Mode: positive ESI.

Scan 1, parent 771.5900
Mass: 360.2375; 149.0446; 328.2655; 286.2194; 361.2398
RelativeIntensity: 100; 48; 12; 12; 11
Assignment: No confident match or formula. RT 842 s.

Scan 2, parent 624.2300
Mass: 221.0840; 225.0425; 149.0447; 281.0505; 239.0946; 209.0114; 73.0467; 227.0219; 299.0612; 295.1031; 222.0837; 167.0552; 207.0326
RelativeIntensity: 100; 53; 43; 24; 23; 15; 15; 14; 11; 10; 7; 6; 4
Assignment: No annotation. RT 818 s.

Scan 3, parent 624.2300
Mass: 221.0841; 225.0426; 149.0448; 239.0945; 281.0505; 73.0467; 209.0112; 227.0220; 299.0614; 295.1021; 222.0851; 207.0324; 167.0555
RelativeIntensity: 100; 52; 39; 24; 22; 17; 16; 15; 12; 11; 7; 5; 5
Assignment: No annotation. RT 829 s.

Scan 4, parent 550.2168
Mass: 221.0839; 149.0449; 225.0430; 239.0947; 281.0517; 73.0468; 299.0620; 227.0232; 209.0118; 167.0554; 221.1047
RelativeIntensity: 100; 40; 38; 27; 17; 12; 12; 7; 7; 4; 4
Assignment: Not annotated. RT 855 s.

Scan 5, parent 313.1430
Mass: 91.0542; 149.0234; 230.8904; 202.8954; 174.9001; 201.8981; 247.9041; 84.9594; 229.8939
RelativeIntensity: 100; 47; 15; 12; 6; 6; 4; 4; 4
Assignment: Benzyl butyl phthalate, CCCCOC(=O)c1ccccc1C(=O)OCc1ccccc1 or a close isomer (C19H20O4, [M+H]+). RT 857 s.
Candidates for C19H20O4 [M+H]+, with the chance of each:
- Benzyl butyl phthalate, CCCCOC(=O)c1ccccc1C(=O)OCc1ccccc1, p=49%
- other, p=51%
Peaks:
- 91.0542 C7H7+
- 149.0234 C8H5O3+

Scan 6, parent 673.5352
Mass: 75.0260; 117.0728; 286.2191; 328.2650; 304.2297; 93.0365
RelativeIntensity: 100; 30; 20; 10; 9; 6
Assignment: No annotation. RT 842 s.

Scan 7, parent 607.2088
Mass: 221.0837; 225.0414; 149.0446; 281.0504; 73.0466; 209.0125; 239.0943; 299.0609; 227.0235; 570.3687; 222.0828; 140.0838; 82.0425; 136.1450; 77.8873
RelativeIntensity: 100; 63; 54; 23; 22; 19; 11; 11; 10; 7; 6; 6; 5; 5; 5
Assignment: No confident match or formula. RT 830 s.

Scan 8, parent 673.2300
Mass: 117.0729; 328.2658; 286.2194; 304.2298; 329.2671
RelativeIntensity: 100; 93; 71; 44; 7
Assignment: Unknown. RT 820 s.

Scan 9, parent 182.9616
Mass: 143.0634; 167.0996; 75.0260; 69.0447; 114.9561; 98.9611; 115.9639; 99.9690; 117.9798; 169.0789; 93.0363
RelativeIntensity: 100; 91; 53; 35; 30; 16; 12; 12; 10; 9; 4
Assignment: Unknown. RT 849 s.

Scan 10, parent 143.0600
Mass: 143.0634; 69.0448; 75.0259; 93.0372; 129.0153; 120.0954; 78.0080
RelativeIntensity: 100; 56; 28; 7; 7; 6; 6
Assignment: Unassigned. RT 833 s.

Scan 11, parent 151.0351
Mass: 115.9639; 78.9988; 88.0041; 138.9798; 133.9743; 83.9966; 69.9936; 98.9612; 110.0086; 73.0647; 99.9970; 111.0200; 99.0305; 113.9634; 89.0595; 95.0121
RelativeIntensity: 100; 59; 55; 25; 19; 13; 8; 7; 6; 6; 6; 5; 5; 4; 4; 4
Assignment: Unknown. RT 856 s.

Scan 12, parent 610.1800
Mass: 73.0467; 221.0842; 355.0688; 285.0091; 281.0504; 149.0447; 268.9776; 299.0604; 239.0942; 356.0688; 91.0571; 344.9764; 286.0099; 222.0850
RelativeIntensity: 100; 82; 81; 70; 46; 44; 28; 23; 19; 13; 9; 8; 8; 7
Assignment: Not annotated. RT 836 s.

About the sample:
Organisms in the study include: Bacteria, Fungi
Acquired on: Q Exactive Plus
Material: wood shavings extract
Method: reverse phase LC-MS/MS, Q Exactive Plus
Extract: 50% methanol soak
Title: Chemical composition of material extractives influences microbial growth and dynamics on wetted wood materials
